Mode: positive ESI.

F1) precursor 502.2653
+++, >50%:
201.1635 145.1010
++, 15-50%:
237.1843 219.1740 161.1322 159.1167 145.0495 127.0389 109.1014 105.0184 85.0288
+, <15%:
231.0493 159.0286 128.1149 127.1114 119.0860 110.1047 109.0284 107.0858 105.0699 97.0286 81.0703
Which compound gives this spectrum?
Fragment formulas: 219.1740 C15H23O+, 201.1635 C15H21+, 145.1010 C11H13+. C24H40NO10+; most likely C24H36O10 as [M+NH4]+. No structure assigned. Estimated probability 0.97. Eluted at 357 s.

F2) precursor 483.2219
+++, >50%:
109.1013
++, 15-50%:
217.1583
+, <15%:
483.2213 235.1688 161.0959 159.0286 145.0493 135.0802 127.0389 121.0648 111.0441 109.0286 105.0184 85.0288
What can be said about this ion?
The ion is C24H35O10+. Estimated probability 0.97. Eluted at 357 s.

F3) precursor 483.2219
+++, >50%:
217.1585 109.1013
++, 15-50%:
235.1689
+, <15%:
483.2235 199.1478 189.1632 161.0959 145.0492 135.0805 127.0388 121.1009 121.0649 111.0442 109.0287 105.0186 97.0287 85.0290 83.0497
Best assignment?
Main product ions: 235.1689 C15H23O2+, 217.1585 C15H21O+, 109.1013 C8H13+, 83.0497 C5H7O+. The ion is C24H35O10+. Likely class: Prenol lipids. Estimated probability 0.97. Eluted at 358 s.

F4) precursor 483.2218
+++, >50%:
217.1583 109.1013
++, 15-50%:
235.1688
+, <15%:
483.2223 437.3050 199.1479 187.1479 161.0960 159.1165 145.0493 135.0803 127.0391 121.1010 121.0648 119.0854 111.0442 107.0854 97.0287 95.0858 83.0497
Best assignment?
Assigned ions: 217.1583 C15H21O+, 161.0960 C11H13O+, 135.0803 C9H11O+, 109.1013 C8H13+. The ion is C24H35O10+. Estimated probability 0.97. Eluted at 360 s.

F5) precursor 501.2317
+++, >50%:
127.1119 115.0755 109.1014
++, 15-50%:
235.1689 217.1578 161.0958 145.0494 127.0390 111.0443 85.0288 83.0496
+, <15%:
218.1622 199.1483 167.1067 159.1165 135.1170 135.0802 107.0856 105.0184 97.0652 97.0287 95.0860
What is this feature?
The ion is C24H37O11+. Likely class: Prenol lipids. Estimated probability 0.93. Eluted at 358 s.

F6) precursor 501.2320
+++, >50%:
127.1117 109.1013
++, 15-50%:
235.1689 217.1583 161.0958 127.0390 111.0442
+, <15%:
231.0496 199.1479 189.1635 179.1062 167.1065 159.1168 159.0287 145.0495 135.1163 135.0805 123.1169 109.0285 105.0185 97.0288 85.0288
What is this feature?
Assigned ions: 217.1583 C15H21O+, 127.1117 C8H15O+, 111.0442 C6H7O2+, 109.1013 C8H13+. The ion is C24H37O11+. Likely class: Prenol lipids. Estimated probability 0.93. Eluted at 357 s.

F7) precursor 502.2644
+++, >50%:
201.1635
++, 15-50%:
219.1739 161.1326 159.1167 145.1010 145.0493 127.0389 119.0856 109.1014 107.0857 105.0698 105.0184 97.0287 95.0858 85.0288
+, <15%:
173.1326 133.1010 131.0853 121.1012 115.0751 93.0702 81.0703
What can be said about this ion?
Main product ions: 201.1635 C15H21+, 145.1010 C11H13+, 127.0389 C6H7O3+. C24H40NO10+; most likely C24H36O10 as [M+NH4]+. No structure assigned. Likely class: Prenol lipids. Estimated probability 0.98. Eluted at 359 s.

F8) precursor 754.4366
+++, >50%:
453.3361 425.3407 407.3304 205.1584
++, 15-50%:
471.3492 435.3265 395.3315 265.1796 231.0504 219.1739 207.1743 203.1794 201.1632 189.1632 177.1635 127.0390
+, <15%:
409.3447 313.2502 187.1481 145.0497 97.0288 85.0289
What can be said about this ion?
C39H64NO13+; most likely C39H60O13 as [M+NH4]+. No structure assigned. Likely class: Prenol lipids. Estimated probability 0.98. Eluted at 360 s.

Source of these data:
Organism or sample type: Thymus praecox
Instrument: Orbitrap Fusion
Sample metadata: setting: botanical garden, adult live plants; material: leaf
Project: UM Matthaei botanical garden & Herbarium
